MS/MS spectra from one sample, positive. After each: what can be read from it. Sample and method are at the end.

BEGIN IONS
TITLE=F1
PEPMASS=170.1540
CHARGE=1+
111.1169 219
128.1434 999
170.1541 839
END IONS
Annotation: Likely formula C10H19NO ([M+H]+, ion C10H20NO+). (p = 0.92). RT = 13.1 min.
Fragment ions: 170.1541: C10H20NO+ precursor | 128.1434: C8H18N+ | 111.1169: C8H15+

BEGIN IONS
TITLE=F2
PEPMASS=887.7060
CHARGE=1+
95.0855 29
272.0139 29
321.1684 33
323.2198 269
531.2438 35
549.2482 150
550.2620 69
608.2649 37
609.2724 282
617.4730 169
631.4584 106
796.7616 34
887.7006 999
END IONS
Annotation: Unknown. RT = 13.6 min

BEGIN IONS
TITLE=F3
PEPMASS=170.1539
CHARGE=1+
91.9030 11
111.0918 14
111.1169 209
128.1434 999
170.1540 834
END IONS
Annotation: Likely formula C10H19NO ([M+H]+, ion C10H20NO+). (p = 0.90). RT = 13.2 min.
Structure candidates for C10H19NO [M+H]+, most likely first: N-oct-7-enylacetamide, C=CCCCCCCNC(C)=O: 30% | something else: 70%
Fragment ions: 170.1540: C10H20NO+ precursor | 128.1434: C8H18N+ | 111.1169: C8H15+

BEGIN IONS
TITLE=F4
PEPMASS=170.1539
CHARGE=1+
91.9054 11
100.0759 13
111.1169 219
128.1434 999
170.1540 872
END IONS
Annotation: Likely formula C10H19NO ([M+H]+, ion C10H20NO+). (p = 0.92). RT = 13.6 min.
Fragment ions: 170.1540: C10H20NO+ precursor | 128.1434: C8H18N+ | 111.1169: C8H15+

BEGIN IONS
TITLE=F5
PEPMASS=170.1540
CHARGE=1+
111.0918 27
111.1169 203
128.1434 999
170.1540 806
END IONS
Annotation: Likely formula C10H19NO ([M+H]+, ion C10H20NO+). (p = 0.90). RT = 13.7 min.
Structure candidates for C10H19NO [M+H]+, most likely first: N-oct-7-enylacetamide, C=CCCCCCCNC(C)=O: 30% | something else: 70%
Fragment ions: 170.1540: C10H20NO+ precursor | 128.1434: C8H18N+ | 111.1169: C8H15+

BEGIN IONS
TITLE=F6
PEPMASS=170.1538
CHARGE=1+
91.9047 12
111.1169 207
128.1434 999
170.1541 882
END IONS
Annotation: Likely formula C10H19NO ([M+H]+, ion C10H20NO+). (p = 0.92). RT = 12.6 min.
Fragment ions: 170.1541: C10H20NO+ precursor | 128.1434: C8H18N+ | 111.1169: C8H15+

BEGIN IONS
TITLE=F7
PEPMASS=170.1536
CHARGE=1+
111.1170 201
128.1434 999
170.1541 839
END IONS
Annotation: Likely formula C10H19NO ([M+H]+, ion C10H20NO+). (p = 0.92). RT = 12.8 min.
Fragment ions: 170.1541: C10H20NO+ precursor | 128.1434: C8H18N+ | 111.1170: C8H15+

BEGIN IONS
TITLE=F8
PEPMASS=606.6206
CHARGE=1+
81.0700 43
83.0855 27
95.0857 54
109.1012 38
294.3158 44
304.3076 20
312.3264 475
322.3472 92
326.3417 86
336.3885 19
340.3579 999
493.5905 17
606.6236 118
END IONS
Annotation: Lipid Cer 40:0;O2 (C40H81NO3, [M+H-H2O]+); chains and positions are not fixed. (p = 0.92). RT = 13.2 min.
Fragment ions: 606.6236: C40H80NO2+ precursor | 340.3579: C22H46NO+ | 326.3417: C21H44NO+ | 322.3472: C22H44N+ | 312.3264: C20H42NO+ | 294.3158: C20H40N+ | 95.0857: C7H11+ | 81.0700: C6H9+

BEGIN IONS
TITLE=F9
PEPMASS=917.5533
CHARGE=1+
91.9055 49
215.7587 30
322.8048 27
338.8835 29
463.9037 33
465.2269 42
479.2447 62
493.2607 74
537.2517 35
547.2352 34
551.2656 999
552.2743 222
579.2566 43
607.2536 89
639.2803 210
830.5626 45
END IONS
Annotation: Unknown. RT = 13.2 min

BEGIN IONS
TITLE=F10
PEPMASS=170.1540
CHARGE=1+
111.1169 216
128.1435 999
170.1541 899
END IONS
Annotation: Likely formula C10H19NO ([M+H]+, ion C10H20NO+). (p = 0.92). RT = 13.3 min.
Fragment ions: 170.1541: C10H20NO+ precursor | 128.1435: C8H18N+ | 111.1169: C8H15+

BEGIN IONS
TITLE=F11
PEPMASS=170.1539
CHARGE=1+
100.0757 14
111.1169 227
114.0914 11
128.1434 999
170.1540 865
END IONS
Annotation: Likely formula C10H19NO ([M+H]+, ion C10H20NO+). (p = 0.92). RT = 12.9 min.
Fragment ions: 170.1540: C10H20NO+ precursor | 128.1434: C8H18N+ | 111.1169: C8H15+

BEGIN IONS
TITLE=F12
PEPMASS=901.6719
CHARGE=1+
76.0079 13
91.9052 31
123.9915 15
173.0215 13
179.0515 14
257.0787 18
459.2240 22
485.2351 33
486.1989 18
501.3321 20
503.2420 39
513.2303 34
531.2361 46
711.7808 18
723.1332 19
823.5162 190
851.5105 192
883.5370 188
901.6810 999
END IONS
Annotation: Not annotated. RT = 13.1 min

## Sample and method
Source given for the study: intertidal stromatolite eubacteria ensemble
Instrument: Q Exactive
Preparation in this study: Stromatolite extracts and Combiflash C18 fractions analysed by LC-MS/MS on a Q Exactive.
Setting: intertidal pool
Study: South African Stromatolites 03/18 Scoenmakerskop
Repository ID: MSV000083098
